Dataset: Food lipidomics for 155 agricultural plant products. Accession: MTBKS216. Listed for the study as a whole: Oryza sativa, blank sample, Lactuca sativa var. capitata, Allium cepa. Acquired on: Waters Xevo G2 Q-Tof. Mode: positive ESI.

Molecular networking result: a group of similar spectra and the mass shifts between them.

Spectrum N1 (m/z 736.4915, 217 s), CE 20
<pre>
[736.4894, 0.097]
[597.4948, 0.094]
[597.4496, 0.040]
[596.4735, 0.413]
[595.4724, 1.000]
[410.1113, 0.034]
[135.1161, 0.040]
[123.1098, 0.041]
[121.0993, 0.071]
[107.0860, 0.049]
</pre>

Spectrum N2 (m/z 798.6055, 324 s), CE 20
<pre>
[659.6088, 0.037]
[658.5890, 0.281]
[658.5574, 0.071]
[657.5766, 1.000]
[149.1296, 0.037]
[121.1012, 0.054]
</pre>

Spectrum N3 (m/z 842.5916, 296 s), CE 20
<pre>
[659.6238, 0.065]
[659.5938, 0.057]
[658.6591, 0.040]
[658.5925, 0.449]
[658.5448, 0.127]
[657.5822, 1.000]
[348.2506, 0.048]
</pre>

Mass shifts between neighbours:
N1 to N2: +62.1140, +C4H14
N2 to N3: +43.9861, +CO2

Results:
N1: Level 3: PE 36:6 | C41H70NO8P | [M+H]+. Only the total of carbons and double bonds is known.
N2: C45H85NO8P+; most likely C45H84NO8P as [M+H]+. No structure assigned. Estimated probability 0.94.
N3: Fragments are those of a phosphatidylserine. Mass fits PS 40:3, C46H84NO10P, as [M+H]+. Only the total of carbons and double bonds is known.
